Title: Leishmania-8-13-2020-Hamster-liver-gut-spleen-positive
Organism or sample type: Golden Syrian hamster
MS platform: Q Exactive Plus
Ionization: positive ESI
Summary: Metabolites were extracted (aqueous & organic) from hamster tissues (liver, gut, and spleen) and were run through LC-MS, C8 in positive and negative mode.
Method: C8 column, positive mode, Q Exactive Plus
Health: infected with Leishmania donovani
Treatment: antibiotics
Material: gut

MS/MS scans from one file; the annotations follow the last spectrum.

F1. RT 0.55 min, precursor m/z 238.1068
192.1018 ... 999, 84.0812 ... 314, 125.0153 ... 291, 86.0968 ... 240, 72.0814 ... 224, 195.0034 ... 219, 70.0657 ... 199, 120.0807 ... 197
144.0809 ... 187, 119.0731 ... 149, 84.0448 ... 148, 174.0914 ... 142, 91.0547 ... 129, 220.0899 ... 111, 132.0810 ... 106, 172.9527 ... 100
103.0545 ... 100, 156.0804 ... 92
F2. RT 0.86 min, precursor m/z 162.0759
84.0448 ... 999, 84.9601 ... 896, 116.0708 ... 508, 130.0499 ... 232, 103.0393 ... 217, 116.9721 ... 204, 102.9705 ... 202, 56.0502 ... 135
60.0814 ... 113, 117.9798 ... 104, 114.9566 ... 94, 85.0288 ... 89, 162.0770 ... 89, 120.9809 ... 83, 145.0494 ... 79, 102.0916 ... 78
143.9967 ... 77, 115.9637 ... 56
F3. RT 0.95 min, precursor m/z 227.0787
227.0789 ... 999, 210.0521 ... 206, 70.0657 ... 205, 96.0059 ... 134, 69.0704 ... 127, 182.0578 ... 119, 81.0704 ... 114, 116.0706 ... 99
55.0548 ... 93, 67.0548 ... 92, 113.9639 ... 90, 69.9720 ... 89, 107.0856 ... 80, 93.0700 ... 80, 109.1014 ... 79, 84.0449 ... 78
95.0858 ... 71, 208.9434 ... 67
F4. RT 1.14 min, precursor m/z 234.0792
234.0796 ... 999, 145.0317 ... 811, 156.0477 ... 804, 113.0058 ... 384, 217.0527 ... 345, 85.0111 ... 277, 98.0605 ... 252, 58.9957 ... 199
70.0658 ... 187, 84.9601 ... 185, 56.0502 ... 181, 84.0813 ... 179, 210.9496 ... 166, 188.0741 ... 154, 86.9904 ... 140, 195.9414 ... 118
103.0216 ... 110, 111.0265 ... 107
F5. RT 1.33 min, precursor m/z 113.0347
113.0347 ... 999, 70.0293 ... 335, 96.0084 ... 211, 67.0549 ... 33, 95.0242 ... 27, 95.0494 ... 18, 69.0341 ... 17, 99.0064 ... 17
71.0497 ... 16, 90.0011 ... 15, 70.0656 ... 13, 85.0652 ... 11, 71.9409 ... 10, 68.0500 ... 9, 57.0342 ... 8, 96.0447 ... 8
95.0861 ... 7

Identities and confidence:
F1 (238.1068): C12H16NO4+; most likely C12H15NO4 as [M+H]+. No structure assigned. Likely class: Carboxylic acids and derivatives. Confidence 0.85.
Peak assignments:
70.0657 C4H8N+
72.0814 C4H10N+
84.0448 C4H6NO+
84.0812 C5H10N+
86.0968 C5H12N+
91.0547 C7H7+
103.0545 C8H7+
119.0731 C8H9N+•
120.0807 C8H10N+
132.0810 C9H10N+
144.0809 C10H10N+ (loss of C2H6O4)
156.0804 C11H10N+ (loss of CH6O4)
174.0914 C11H12NO+ (loss of CH2O2 + H2O)
192.1018 C11H14NO2+ (loss of CH2O2)
Candidates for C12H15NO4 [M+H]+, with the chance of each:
O=CC(CO)NC(Cc1ccccc1)C(=O)O (in silico), p=12%
none of these, p=88%
F2 (162.0759): C6H12NO4+; most likely C6H11NO4 as [M+H]+. No structure assigned. Likely class: Carboxylic acids and derivatives.
Peak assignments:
56.0502 C3H6N+
60.0814 C3H10N+
84.0448 C4H6NO+ (loss of C2H6O3)
85.0288 C4H5O2+ (loss of C2H7NO2)
103.0393 C4H7O3+ (loss of C2H5NO)
116.0708 C5H10NO2+ (loss of CH2O2)
130.0499 C5H8NO3+ (loss of CH4O)
145.0494 C6H9O4+ (loss of NH3)
162.0770 C6H12NO4+ (precursor)
Candidates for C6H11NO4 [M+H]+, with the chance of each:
Glutamic acid gamma methyl ester, COC(=O)CCC(N)C(=O)O, p=15%
methyl glutamate, COC(=O)C(N)CCC(=O)O, p=3%
none of these, p=82%
F3 (227.0787): C11H12N2NaO2+; most likely C11H12N2O2 as [M+Na]+. No structure assigned. Confidence 0.98.
Peak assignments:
55.0548 C4H7+
67.0548 C5H7+
69.0704 C5H9+
70.0657 C4H8N+
81.0704 C6H9+
84.0449 C4H6NO+
93.0700 C7H9+
95.0858 C7H11+
96.0059 C2H3NNaO2+
107.0856 C8H11+
116.0706 C5H10NO2+
182.0578 C10H9NNaO+ (loss of CH3NO)
210.0521 C11H9NNaO2+ (loss of NH3)
227.0789 C11H12N2NaO2+ (precursor)
Candidates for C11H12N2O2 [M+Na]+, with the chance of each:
Tryptophan, NC(Cc1c[nH]c2ccccc12)C(=O)O, p=20%
Isotryptophan, NC(Cc1cc2ccccc2[nH]1)C(=O)O, p=3%
none of these, p=77%
F4 (234.0792): Ion formula C9H16NO4S+; adduct and structure open. Likely class: Carboxylic acids and derivatives. Confidence 0.98.
Peak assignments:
56.0502 C3H6N+
58.9957 C2H3S+
70.0658 C4H8N+
84.0813 C5H10N+
85.0111 C4H5S+
86.9904 C3H3OS+
98.0605 C5H8NO+
103.0216 C4H7OS+
111.0265 C6H7S+
113.0058 C5H5OS+
145.0317 C6H9O2S+ (loss of C3H7NO2)
156.0477 C7H10NOS+ (loss of C2H6O3)
188.0741 C8H14NO2S+ (loss of CH2O2)
217.0527 C9H13O4S+ (loss of NH3)
234.0796 C9H16NO4S+ (precursor)
F5 (113.0347): Neutral formula C4H4N2O2 ([M+H]+); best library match Uracil, SMILES O=c1cc[nH]c(=O)[nH]1. Class: Organoheterocyclic compounds / Diazines.
Peak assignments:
70.0293 C3H4NO+ (loss of HNCO)
95.0242 C4H3N2O+ (loss of H2O)
96.0084 C4H2NO2+ (loss of NH3)
113.0347 C4H5N2O2+ (precursor)
